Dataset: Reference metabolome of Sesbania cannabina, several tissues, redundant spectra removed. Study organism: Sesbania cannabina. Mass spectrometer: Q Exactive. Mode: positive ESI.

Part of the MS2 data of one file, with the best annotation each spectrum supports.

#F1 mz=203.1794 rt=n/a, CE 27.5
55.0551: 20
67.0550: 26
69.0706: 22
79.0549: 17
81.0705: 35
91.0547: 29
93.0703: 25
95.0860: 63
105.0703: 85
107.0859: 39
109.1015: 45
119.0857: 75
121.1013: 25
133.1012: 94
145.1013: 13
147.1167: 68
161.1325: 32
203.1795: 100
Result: Ion formula C15H23+; adduct and structure open.
Assigned peaks: 55.0551 C4H7+; 67.0550 C5H7+; 69.0706 C5H9+; 79.0549 C6H7+; 81.0705 C6H9+; 91.0547 C7H7+; 93.0703 C7H9+; 95.0860 C7H11+; 105.0703 C8H9+; 107.0859 C8H11+; 109.1015 C8H13+; 119.0857 C9H11+; 121.1013 C9H13+; 133.1012 C10H13+; 145.1013 C11H13+; 147.1167 C11H15+; 161.1325 C12H17+; 203.1795 precursor

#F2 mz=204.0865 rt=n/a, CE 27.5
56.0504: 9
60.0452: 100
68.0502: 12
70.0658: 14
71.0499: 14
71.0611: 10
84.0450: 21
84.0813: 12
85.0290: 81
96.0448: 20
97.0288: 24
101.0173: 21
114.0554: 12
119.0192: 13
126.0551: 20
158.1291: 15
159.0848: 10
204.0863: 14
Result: Ion formula C8H14NO5+; adduct and structure open.
Chance of each structure: 0.28 N-Acetyl-glucopyranosylamine, CC(=O)NC1OC(CO)C(O)C(O)C1O as [M+H-H2O]+; 0.03 CC(=O)NC1C(O)C2COC(O2)C1O as [M+H]+; 0.69 none of these
Assigned peaks: 56.0504 C3H6N+; 60.0452 C2H6NO+; 68.0502 C4H6N+; 70.0658 C4H8N+; 71.0499 C4H7O+; 84.0450 C4H6NO+; 84.0813 C5H10N+; 85.0290 C4H5O2+; 96.0448 C5H6NO+; 97.0288 C5H5O2+; 114.0554 C5H8NO2+; 126.0551 C6H8NO2+; 204.0863 precursor

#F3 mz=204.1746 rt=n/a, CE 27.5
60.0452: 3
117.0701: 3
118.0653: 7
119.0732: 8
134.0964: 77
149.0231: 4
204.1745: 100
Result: Ion formula C14H22N+; adduct and structure open.
Assigned peaks: 118.0653 C8H8N+; 134.0964 C9H12N+; 204.1745 precursor

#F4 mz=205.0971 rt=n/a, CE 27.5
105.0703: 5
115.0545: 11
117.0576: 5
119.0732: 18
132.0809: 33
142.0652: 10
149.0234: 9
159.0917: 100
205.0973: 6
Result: Ion C11H13N2O2+, likely [M+H]+ of C11H12N2O2; structure open. Likely class: Carboxylic acids and derivatives.
Chance of each structure for C11H12N2O2 [M+H]+: 0.24 2-amino-3-[4-(cyanomethyl)phenyl]propanoic acid, N#CCc1ccc(CC(N)C(=O)O)cc1; 0.07 3-(7aH-indol-3-yl)-2-aminopropanoic acid, NC(CC1=C2C=CC=CC2N=C1)C(=O)O; 0.03 N#CCNC(Cc1ccccc1)C(=O)O (in silico); 0.66 none of these
Assigned peaks: 105.0703 C8H9+; 115.0545 C9H7+; 119.0732 C8H9N+•; 132.0809 C9H10N+; 142.0652 C10H8N+; 159.0917 C10H11N2+; 205.0973 precursor

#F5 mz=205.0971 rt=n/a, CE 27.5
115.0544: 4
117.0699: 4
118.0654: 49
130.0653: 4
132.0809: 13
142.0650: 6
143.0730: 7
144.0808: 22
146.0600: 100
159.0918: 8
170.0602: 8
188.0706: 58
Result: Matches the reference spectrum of Tryptophan. Formula C11H12N2O2, ion [M+H]+, structure NC(Cc1c[nH]c2ccccc12)C(=O)O. No standard was run, so an isomer is possible. Class: Organoheterocyclic compounds / Indoles and derivatives.
Assigned peaks: 115.0544 C9H7+; 117.0699 C9H9+; 118.0654 C8H8N+ (*c1c[nH]c2ccccc12); 130.0653 C9H8N+ indolylmethyl (quinolinium); 132.0809 C9H10N+ (*Cc1c[nH]c2ccccc12); 142.0650 C10H8N+; 144.0808 C10H10N+; 146.0600 C9H8NO+; 159.0918 C10H11N2+ tryptophan immonium; 170.0602 C11H8NO+; 188.0706 C11H10NO2+

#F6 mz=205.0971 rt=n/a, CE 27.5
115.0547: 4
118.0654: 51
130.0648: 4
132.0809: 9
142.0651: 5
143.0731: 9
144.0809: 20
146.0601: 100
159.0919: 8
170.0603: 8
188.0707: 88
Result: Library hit: Tryptophan; C11H12N2O2; [M+H]+; NC(Cc1c[nH]c2ccccc12)C(=O)O. Class: Organoheterocyclic compounds > Indoles and derivatives.
Assigned peaks: 115.0547 C9H7+; 118.0654 C8H8N+ (*c1c[nH]c2ccccc12); 130.0648 C9H8N+ indolylmethyl (quinolinium); 132.0809 C9H10N+ (*Cc1c[nH]c2ccccc12); 142.0651 C10H8N+; 144.0809 C10H10N+; 146.0601 C9H8NO+; 159.0919 C10H11N2+ tryptophan immonium; 170.0603 C11H8NO+; 188.0707 C11H10NO2+

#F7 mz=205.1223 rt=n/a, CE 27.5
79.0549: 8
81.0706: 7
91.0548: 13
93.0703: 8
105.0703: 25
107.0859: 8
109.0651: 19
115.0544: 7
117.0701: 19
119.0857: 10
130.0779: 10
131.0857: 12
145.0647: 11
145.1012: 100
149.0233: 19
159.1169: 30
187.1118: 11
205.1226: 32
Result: Ion formula C13H17O2+; adduct and structure open.
Assigned peaks: 79.0549 C6H7+; 81.0706 C6H9+; 91.0548 C7H7+; 93.0703 C7H9+; 105.0703 C8H9+; 107.0859 C8H11+; 109.0651 C7H9O+; 115.0544 C9H7+; 117.0701 C9H9+; 119.0857 C9H11+; 130.0779 C10H10+•; 131.0857 C10H11+; 145.0647 C10H9O+; 145.1012 C11H13+; 159.1169 C12H15+; 187.1118 C13H15O+; 205.1226 precursor

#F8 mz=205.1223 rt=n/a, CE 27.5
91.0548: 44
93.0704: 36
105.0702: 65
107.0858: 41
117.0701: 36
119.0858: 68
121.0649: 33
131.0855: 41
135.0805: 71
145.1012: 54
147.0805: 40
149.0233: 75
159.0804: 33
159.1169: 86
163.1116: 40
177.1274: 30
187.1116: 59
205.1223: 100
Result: Ion formula C13H17O2+; adduct and structure open.
Chance of each structure for C13H18O3 [M+H-H2O]+: 0.09 Harzianolide, CC=CC=CCC1=C(CC(C)O)C(=O)OC1; 0.04 CC12C=CC3(OO1)C(C)(C)CC=CC3(C)O2; 0.87 none of these
Assigned peaks: 91.0548 C7H7+; 93.0704 C7H9+; 105.0702 C8H9+; 107.0858 C8H11+; 117.0701 C9H9+; 119.0858 C9H11+; 121.0649 C8H9O+; 131.0855 C10H11+; 135.0805 C9H11O+; 145.1012 C11H13+; 147.0805 C10H11O+; 159.0804 C11H11O+; 159.1169 C12H15+; 163.1116 C11H15O+; 177.1274 C12H17O+; 187.1116 C13H15O+; 205.1223 precursor

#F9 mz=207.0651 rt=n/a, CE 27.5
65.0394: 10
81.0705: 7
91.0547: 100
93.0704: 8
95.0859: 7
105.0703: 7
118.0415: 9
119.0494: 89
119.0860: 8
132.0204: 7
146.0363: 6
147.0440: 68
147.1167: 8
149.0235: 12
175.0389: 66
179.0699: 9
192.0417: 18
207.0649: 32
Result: Ion formula C11H11O4+; adduct and structure open. Likely class: Cinnamic acids and derivatives.
Assigned peaks: 65.0394 C5H5+; 91.0547 C7H7+; 93.0704 C7H9+; 105.0703 C8H9+; 119.0494 C8H7O+; 119.0860 C9H11+; 147.0440 C9H7O2+; 149.0235 C8H5O3+; 175.0389 C10H7O3+; 179.0699 C10H11O3+; 192.0417 C10H8O4+•; 207.0649 precursor

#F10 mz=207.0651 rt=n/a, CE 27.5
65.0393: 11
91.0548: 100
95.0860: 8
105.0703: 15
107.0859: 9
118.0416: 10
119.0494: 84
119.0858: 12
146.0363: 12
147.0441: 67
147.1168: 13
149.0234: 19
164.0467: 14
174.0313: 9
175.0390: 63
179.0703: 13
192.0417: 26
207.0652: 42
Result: Ion formula C11H11O4+; adduct and structure open. Likely class: Cinnamic acids and derivatives.
Assigned peaks: 65.0393 C5H5+; 91.0548 C7H7+; 105.0703 C8H9+; 107.0859 C8H11+; 118.0416 C8H6O+•; 119.0494 C8H7O+; 119.0858 C9H11+; 146.0363 C9H6O2+•; 147.0441 C9H7O2+; 149.0234 C8H5O3+; 164.0467 C9H8O3+•; 175.0390 C10H7O3+; 179.0703 C10H11O3+; 192.0417 C10H8O4+•; 207.0652 precursor

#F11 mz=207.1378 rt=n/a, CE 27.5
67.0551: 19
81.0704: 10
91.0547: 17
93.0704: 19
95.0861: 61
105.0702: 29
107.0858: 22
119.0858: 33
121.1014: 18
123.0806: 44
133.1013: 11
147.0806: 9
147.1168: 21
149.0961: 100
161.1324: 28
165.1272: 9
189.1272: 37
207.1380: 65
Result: Ion formula C13H19O2+; adduct and structure open.
Chance of each structure for C13H18O2 [M+H]+: 0.08 4-Oxo-b-ionone, CC(=O)C=CC1=C(C)C(=O)CCC1(C)C; 0.05 3,5,5-trimethyl-4-[(E)-3-oxobut-1-enyl]cyclohex-2-en-1-one, CC(=O)C=CC1C(C)=CC(=O)CC1(C)C; 0.87 none of these
Assigned peaks: 67.0551 C5H7+; 81.0704 C6H9+; 91.0547 C7H7+; 93.0704 C7H9+; 95.0861 C7H11+; 105.0702 C8H9+; 107.0858 C8H11+; 119.0858 C9H11+; 121.1014 C9H13+; 123.0806 C8H11O+; 133.1013 C10H13+; 147.0806 C10H11O+; 147.1168 C11H15+; 149.0961 C10H13O+; 161.1324 C12H17+; 165.1272 C11H17O+; 189.1272 C13H17O+; 207.1380 precursor

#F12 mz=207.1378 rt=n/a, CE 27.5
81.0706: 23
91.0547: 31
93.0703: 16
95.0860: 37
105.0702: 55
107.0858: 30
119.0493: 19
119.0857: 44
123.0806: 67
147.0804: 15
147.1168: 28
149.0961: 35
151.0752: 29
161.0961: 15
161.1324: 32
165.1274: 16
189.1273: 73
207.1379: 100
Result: Ion C13H19O2+, likely [M+H]+ of C13H18O2; structure open.
Chance of each structure for C13H18O2 [M+H]+: 0.05 CC1=CCC2(O1)C(C)=CC(=O)CC2(C)C; 0.05 4-Oxo-b-ionone, CC(=O)C=CC1=C(C)C(=O)CCC1(C)C; 0.05 3,5,5-trimethyl-4-[(E)-3-oxobut-1-enyl]cyclohex-2-en-1-one, CC(=O)C=CC1C(C)=CC(=O)CC1(C)C; 0.03 C=C1C=CCC(C)(C)C1(O)C=CC(C)=O; 0.82 none of these
Assigned peaks: 81.0706 C6H9+; 91.0547 C7H7+; 93.0703 C7H9+; 95.0860 C7H11+; 105.0702 C8H9+; 107.0858 C8H11+; 119.0493 C8H7O+; 119.0857 C9H11+; 123.0806 C8H11O+; 147.0804 C10H11O+; 147.1168 C11H15+; 149.0961 C10H13O+; 151.0752 C9H11O2+; 161.0961 C11H13O+; 161.1324 C12H17+; 165.1274 C11H17O+; 189.1273 C13H17O+; 207.1379 precursor

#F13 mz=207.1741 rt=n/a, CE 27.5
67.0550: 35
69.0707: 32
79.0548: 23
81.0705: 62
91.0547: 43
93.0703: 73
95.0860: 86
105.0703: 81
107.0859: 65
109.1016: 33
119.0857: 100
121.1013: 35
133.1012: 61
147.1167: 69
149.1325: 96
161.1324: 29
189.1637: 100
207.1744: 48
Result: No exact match. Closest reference: b-Caryophyllene oxide, C=C1CCC2OC2(C)CCC2C1CC2(C)C ([M+H]+ 221.1900), shifted by -14.0157 (-CH2). Ion C14H23O+, neutral C14H22O. Likely change: one CH2 fewer (demethylated form or lower homolog). The link is tentative.
Assigned peaks: 67.0550 C5H7+; 69.0707 C5H9+; 79.0548 C6H7+; 81.0705 C6H9+; 91.0547 C7H7+; 93.0703 C7H9+; 95.0860 C7H11+; 105.0703 C8H9+; 107.0859 C8H11+; 109.1016 C8H13+; 119.0857 C9H11+; 121.1013 C9H13+; 133.1012 C10H13+; 147.1167 C11H15+; 149.1325 C11H17+; 161.1324 C12H17+; 189.1637 C14H21+; 207.1744 precursor

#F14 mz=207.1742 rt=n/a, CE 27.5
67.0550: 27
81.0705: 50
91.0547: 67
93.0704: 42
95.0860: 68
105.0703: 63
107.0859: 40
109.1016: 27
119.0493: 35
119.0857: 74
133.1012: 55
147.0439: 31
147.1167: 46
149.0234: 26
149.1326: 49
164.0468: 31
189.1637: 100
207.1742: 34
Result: Ion formula C14H23O+; adduct and structure open.
Chance of each structure for C14H22O [M+H]+: 0.10 alpha-Irone, CC(=O)C=CC1C(C)=CCC(C)C1(C)C; 0.90 none of these
Assigned peaks: 67.0550 C5H7+; 81.0705 C6H9+; 91.0547 C7H7+; 93.0704 C7H9+; 95.0860 C7H11+; 105.0703 C8H9+; 107.0859 C8H11+; 109.1016 C8H13+; 119.0857 C9H11+; 133.1012 C10H13+; 147.1167 C11H15+; 149.1326 C11H17+; 189.1637 C14H21+; 207.1742 precursor

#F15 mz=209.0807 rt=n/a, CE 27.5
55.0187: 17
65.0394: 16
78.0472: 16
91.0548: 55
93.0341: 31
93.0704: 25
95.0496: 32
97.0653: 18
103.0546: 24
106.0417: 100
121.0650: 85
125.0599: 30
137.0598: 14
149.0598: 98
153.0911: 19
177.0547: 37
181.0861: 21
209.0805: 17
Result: Ion formula C11H13O4+; adduct and structure open.
Assigned peaks: 55.0187 C3H3O+; 65.0394 C5H5+; 78.0472 C6H6+•; 91.0548 C7H7+; 93.0341 C6H5O+; 93.0704 C7H9+; 95.0496 C6H7O+; 97.0653 C6H9O+; 103.0546 C8H7+; 106.0417 C7H6O+•; 121.0650 C8H9O+; 125.0599 C7H9O2+; 137.0598 C8H9O2+; 149.0598 C9H9O2+; 153.0911 C9H13O2+; 177.0547 C10H9O3+; 181.0861 C10H13O3+; 209.0805 precursor

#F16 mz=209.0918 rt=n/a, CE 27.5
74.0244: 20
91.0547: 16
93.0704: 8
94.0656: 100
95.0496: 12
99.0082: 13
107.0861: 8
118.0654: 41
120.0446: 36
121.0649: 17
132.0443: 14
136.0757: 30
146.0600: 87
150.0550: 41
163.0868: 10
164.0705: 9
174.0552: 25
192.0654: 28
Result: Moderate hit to Kynurenine, c1ccc(C(=O)CC(N)C(=O)O)c(N)c1; C10H12N2O3 as [M+H]+. The formula is firmer than the structure. Belongs to Organic oxygen compounds / Organooxygen compounds.
Assigned peaks: 74.0244 C2H4NO2+; 91.0547 C7H7+; 94.0656 C6H8N+; 95.0496 C6H7O+; 99.0082 C4H3O3+; 118.0654 C8H8N+; 120.0446 C7H6NO+; 132.0443 C8H6NO+; 136.0757 C8H10NO+; 146.0600 C9H8NO+; 150.0550 C8H8NO2+; 163.0868 C9H11N2O+; 164.0705 C9H10NO2+; 174.0552 C10H8NO2+; 192.0654 C10H10NO3+

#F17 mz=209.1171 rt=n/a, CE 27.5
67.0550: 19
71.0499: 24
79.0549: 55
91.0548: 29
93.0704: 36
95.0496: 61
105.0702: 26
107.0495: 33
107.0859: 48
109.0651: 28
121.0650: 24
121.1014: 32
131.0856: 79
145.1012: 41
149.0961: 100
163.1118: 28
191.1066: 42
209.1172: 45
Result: Ion formula C12H17O3+; adduct and structure open.
Assigned peaks: 67.0550 C5H7+; 71.0499 C4H7O+; 79.0549 C6H7+; 91.0548 C7H7+; 93.0704 C7H9+; 95.0496 C6H7O+; 105.0702 C8H9+; 107.0495 C7H7O+; 107.0859 C8H11+; 109.0651 C7H9O+; 121.0650 C8H9O+; 121.1014 C9H13+; 131.0856 C10H11+; 145.1012 C11H13+; 149.0961 C10H13O+; 163.1118 C11H15O+; 191.1066 C12H15O2+; 209.1172 precursor

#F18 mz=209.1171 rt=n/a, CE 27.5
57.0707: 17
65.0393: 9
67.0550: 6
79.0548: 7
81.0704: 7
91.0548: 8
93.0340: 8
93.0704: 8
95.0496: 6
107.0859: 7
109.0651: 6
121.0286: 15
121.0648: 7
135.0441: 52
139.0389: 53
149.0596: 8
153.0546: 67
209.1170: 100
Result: Ion C12H17O3+, likely [M+H]+ of C12H16O3; structure open.
Assigned peaks: 57.0707 C4H9+; 65.0393 C5H5+; 67.0550 C5H7+; 79.0548 C6H7+; 81.0704 C6H9+; 91.0548 C7H7+; 93.0340 C6H5O+; 93.0704 C7H9+; 95.0496 C6H7O+; 107.0859 C8H11+; 109.0651 C7H9O+; 121.0286 C7H5O2+; 121.0648 C8H9O+; 135.0441 C8H7O2+; 139.0389 C7H7O3+; 149.0596 C9H9O2+; 153.0546 C8H9O3+; 209.1170 precursor

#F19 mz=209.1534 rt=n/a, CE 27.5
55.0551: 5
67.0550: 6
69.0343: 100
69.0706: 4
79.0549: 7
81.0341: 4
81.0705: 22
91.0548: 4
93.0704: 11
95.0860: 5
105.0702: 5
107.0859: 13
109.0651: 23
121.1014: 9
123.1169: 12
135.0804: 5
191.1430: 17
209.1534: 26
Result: Ion formula C13H21O2+; adduct and structure open.
Assigned peaks: 55.0551 C4H7+; 67.0550 C5H7+; 69.0343 C4H5O+; 79.0549 C6H7+; 81.0705 C6H9+; 91.0548 C7H7+; 93.0704 C7H9+; 95.0860 C7H11+; 105.0702 C8H9+; 107.0859 C8H11+; 109.0651 C7H9O+; 121.1014 C9H13+; 123.1169 C9H15+; 135.0804 C9H11O+; 191.1430 C13H19O+; 209.1534 precursor

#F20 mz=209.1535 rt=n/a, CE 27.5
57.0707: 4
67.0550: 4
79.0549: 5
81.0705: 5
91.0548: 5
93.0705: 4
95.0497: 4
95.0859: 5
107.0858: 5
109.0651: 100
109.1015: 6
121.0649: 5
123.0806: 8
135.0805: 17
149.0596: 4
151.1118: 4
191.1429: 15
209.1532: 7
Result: Ion formula C13H21O2+; adduct and structure open.
Assigned peaks: 57.0707 C4H9+; 67.0550 C5H7+; 79.0549 C6H7+; 81.0705 C6H9+; 91.0548 C7H7+; 93.0705 C7H9+; 95.0497 C6H7O+; 95.0859 C7H11+; 107.0858 C8H11+; 109.0651 C7H9O+; 109.1015 C8H13+; 121.0649 C8H9O+; 123.0806 C8H11O+; 135.0805 C9H11O+; 151.1118 C10H15O+; 191.1429 C13H19O+; 209.1532 precursor

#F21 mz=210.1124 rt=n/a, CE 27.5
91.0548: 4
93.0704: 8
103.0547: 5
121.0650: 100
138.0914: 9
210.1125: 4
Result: Ion formula C11H16NO3+; adduct and structure open.
Assigned peaks: 93.0704 C7H9+; 103.0547 C8H7+; 121.0650 C8H9O+; 138.0914 C8H12NO+; 210.1125 precursor

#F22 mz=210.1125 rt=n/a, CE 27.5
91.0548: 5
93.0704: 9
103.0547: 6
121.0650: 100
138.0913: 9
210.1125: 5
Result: Ion formula C11H16NO3+; adduct and structure open.
Assigned peaks: 91.0548 C7H7+; 93.0704 C7H9+; 103.0547 C8H7+; 121.0650 C8H9O+; 138.0913 C8H12NO+; 210.1125 precursor

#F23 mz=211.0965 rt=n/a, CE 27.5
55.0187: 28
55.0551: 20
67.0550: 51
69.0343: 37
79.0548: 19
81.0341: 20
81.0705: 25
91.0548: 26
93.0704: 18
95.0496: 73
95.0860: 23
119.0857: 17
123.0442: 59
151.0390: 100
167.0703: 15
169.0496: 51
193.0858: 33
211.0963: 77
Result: Ion C11H15O4+, likely [M+H]+ of C11H14O4; structure open.
Assigned peaks: 55.0187 C3H3O+; 55.0551 C4H7+; 67.0550 C5H7+; 69.0343 C4H5O+; 79.0548 C6H7+; 81.0341 C5H5O+; 81.0705 C6H9+; 91.0548 C7H7+; 93.0704 C7H9+; 95.0496 C6H7O+; 95.0860 C7H11+; 119.0857 C9H11+; 123.0442 C7H7O2+; 151.0390 C8H7O3+; 167.0703 C9H11O3+; 169.0496 C8H9O4+; 193.0858 C11H13O3+; 211.0963 precursor

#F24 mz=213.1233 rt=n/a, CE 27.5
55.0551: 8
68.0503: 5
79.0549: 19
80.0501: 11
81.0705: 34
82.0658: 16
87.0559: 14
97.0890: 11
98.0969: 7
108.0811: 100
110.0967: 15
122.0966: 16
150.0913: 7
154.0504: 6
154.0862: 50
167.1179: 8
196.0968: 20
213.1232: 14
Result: Ion C10H17N2O3+, likely [M+H]+ of C10H16N2O3; structure open. Likely class: Carboxylic acids and derivatives.
Assigned peaks: 55.0551 C4H7+; 68.0503 C4H6N+; 79.0549 C6H7+; 80.0501 C5H6N+; 81.0705 C6H9+; 82.0658 C5H8N+; 87.0559 C3H7N2O+; 98.0969 C6H12N+; 108.0811 C7H10N+; 110.0967 C7H12N+; 122.0966 C8H12N+; 150.0913 C9H12NO+; 154.0504 C7H8NO3+; 154.0862 C8H12NO2+; 167.1179 C9H15N2O+; 196.0968 C10H14NO3+; 213.1232 precursor

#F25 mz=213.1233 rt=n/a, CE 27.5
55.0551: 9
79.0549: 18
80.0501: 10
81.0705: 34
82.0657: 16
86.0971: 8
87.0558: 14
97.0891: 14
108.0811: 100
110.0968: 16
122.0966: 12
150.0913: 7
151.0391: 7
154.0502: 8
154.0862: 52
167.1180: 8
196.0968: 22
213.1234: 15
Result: Ion C10H17N2O3+, likely [M+H]+ of C10H16N2O3; structure open. Likely class: Carboxylic acids and derivatives.
Assigned peaks: 55.0551 C4H7+; 79.0549 C6H7+; 80.0501 C5H6N+; 81.0705 C6H9+; 82.0657 C5H8N+; 86.0971 C5H12N+; 87.0558 C3H7N2O+; 108.0811 C7H10N+; 110.0968 C7H12N+; 122.0966 C8H12N+; 150.0913 C9H12NO+; 154.0502 C7H8NO3+; 154.0862 C8H12NO2+; 167.1180 C9H15N2O+; 196.0968 C10H14NO3+; 213.1234 precursor

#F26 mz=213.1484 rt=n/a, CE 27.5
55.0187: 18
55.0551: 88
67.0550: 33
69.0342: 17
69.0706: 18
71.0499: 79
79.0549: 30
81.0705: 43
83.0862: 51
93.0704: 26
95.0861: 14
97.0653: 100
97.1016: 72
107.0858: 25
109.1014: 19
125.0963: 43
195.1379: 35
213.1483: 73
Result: Ion formula C12H21O3+; adduct and structure open.
Assigned peaks: 55.0187 C3H3O+; 55.0551 C4H7+; 67.0550 C5H7+; 69.0342 C4H5O+; 69.0706 C5H9+; 71.0499 C4H7O+; 79.0549 C6H7+; 81.0705 C6H9+; 83.0862 C6H11+; 93.0704 C7H9+; 95.0861 C7H11+; 97.0653 C6H9O+; 97.1016 C7H13+; 107.0858 C8H11+; 109.1014 C8H13+; 125.0963 C8H13O+; 195.1379 C12H19O2+; 213.1483 precursor

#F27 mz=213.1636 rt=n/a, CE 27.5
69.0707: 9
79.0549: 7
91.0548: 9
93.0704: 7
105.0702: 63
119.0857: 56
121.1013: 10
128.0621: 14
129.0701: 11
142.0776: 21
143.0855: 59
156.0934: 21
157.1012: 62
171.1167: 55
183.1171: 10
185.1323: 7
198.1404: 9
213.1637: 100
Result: Ion formula C16H21+; adduct and structure open.
Assigned peaks: 69.0707 C5H9+; 79.0549 C6H7+; 91.0548 C7H7+; 93.0704 C7H9+; 105.0702 C8H9+; 119.0857 C9H11+; 121.1013 C9H13+; 128.0621 C10H8+•; 129.0701 C10H9+; 142.0776 C11H10+•; 143.0855 C11H11+; 156.0934 C12H12+•; 157.1012 C12H13+; 171.1167 C13H15+; 183.1171 C14H15+; 185.1323 C14H17+; 198.1404 C15H18+•; 213.1637 precursor

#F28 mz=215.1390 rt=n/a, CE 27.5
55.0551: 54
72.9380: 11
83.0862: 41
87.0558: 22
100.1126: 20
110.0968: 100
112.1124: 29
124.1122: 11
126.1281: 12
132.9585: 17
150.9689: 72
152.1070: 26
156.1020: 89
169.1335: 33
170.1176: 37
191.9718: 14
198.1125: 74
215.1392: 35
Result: Ion C10H19N2O3+, likely [M+H]+ of C10H18N2O3; structure open. Likely class: Carboxylic acids and derivatives.
Assigned peaks: 55.0551 C4H7+; 83.0862 C6H11+; 87.0558 C3H7N2O+; 100.1126 C6H14N+; 110.0968 C7H12N+; 112.1124 C7H14N+; 124.1122 C8H14N+; 126.1281 C8H16N+; 152.1070 C9H14NO+; 156.1020 C8H14NO2+; 169.1335 C9H17N2O+; 170.1176 C9H16NO2+; 198.1125 C10H16NO3+; 215.1392 precursor

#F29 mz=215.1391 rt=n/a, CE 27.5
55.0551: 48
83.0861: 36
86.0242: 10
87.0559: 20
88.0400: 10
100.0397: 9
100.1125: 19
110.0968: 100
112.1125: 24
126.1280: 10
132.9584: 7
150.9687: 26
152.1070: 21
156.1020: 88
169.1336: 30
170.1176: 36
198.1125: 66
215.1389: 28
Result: Ion C10H19N2O3+, likely [M+H]+ of C10H18N2O3; structure open. Likely class: Carboxylic acids and derivatives.
Assigned peaks: 55.0551 C4H7+; 83.0861 C6H11+; 86.0242 C3H4NO2+; 87.0559 C3H7N2O+; 88.0400 C3H6NO2+; 100.0397 C4H6NO2+; 100.1125 C6H14N+; 110.0968 C7H12N+; 112.1125 C7H14N+; 126.1280 C8H16N+; 152.1070 C9H14NO+; 156.1020 C8H14NO2+; 169.1336 C9H17N2O+; 170.1176 C9H16NO2+; 198.1125 C10H16NO3+; 215.1389 precursor
